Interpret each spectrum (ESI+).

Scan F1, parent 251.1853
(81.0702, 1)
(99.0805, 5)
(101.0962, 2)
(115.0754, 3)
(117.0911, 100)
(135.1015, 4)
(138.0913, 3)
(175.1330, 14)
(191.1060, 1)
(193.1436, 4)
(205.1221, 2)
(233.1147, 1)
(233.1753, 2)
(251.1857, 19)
Ion C12H27O5+, likely [M+H]+ of C12H26O5; structure open. Confidence 0.99. RT = 281 s.
Peak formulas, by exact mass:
  99.0805 C6H11O+ (C6H16O4 lost)
  117.0911 C6H13O2+ (C6H14O3 lost)
  135.1015 C6H15O3+ (C6H12O2 lost)
  175.1330 C9H19O3+ (C3H8O2 lost)
  251.1857 C12H27O5+ precursor
Possible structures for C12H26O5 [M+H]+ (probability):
  0.29 CC(O)COCC(C)OC(C)COCC(C)O
  0.18 Tetrapropylene glycol, CC(O)COC(C)COC(C)COC(C)CO
  0.17 CC(O)COC(C)COCC(C)OCC(C)O
  0.09 1-[2-[2-(2-hydroxypropoxy)propoxy]propoxy]propan-2-ol, CC(O)COCC(C)OCC(C)OCC(C)O
  0.09 3-[3-[3-(3-hydroxypropoxy)propoxy]propoxy]propan-1-ol, OCCCOCCCOCCCOCCCO
  0.18 something else

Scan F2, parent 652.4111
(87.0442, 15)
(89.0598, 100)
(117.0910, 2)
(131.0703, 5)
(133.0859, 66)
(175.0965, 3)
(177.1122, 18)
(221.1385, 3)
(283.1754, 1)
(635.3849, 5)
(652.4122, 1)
Tentative: HO-PEG14-OH (C28H58O15, [M+NH4]+), C(COCCOCCOCCO)OCCOCCOCCOCCOCCOCCOCCOCCOCCOCCO, or a close isomer. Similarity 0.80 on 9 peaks. RT = 283 s.
Peak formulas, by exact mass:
  87.0442 C4H7O2+
  89.0598 C4H9O2+
  117.0910 C6H13O2+
  131.0703 C6H11O3+
  133.0859 C6H13O3+
  175.0965 C8H15O4+
  177.1122 C8H17O4+
  221.1385 C10H21O5+
  635.3849 C28H59O15+ (NH3 lost)
  652.4122 C28H62NO15+ precursor

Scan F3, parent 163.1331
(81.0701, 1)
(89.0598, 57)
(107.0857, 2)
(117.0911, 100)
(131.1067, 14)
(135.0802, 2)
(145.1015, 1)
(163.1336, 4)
Ion C8H19O3+, likely [M+H]+ of C8H18O3; structure open. Confidence 0.98. RT = 281 s.
Peak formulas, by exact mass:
  89.0598 C4H9O2+ (C4H10O lost)
  117.0911 C6H13O2+ (C2H6O lost)
  131.1067 C7H15O2+ (CH4O lost)
  163.1336 C8H19O3+ precursor
Possible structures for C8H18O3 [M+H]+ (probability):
  0.31 Diethylene glycol diethyl ether, CCOCCOCCOCC
  0.12 2,2-diethoxy-1-methoxypropane, CCOC(C)(COC)OCC
  0.05 1,1,2-triethoxyethane, CCOCC(OCC)OCC
  0.03 1,1-diethoxy-3-methoxypropane, CCOC(CCOC)OCC
  0.03 1,1-diethoxy-2-methoxypropane, CCOC(OCC)C(C)OC
  0.46 something else

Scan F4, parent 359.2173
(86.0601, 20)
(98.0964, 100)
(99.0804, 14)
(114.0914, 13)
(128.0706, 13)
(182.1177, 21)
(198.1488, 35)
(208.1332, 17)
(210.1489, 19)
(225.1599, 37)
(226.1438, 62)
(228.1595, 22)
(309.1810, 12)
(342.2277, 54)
Ion C17H31N2O6+, likely [M+H]+ of C17H30N2O6; structure open. Confidence 0.97. RT = 282 s.
Peak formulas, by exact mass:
  86.0601 C4H8NO+
  98.0964 C6H12N+
  99.0804 C6H11O+
  114.0914 C6H12NO+
  128.0706 C6H10NO2+
  182.1177 C10H16NO2+ (C7H15NO4 lost)
  198.1488 C11H20NO2+ (C6H11NO4 lost)
  208.1332 C12H18NO2+ (C5H13NO4 lost)
  210.1489 C12H20NO2+ (C5H11NO4 lost)
  225.1599 C12H21N2O2+ (C5H10O4 lost)
  226.1438 C12H20NO3+ (C5H11NO3 lost)
  228.1595 C12H22NO3+ (C5H9NO3 lost)
  309.1810 C16H25N2O4+ (CH6O2 lost)

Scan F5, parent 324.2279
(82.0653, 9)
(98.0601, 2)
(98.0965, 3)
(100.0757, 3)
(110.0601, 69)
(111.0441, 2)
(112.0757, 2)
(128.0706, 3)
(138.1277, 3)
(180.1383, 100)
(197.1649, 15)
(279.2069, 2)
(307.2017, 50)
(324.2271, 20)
Composition C17H30N3O3+; not identified further. Confidence 0.97. RT = 283 s.
Peak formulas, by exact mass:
  82.0653 C5H8N+
  110.0601 C6H8NO+
  180.1383 C11H18NO+ (C6H12N2O2 lost)
  197.1649 C11H21N2O+ (C6H9NO2 lost)
  307.2017 C17H27N2O3+ (NH3 lost)
  324.2271 C17H30N3O3+ precursor

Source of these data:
Source given for the study: environmental samples
MS platform: Q Exactive
Preparation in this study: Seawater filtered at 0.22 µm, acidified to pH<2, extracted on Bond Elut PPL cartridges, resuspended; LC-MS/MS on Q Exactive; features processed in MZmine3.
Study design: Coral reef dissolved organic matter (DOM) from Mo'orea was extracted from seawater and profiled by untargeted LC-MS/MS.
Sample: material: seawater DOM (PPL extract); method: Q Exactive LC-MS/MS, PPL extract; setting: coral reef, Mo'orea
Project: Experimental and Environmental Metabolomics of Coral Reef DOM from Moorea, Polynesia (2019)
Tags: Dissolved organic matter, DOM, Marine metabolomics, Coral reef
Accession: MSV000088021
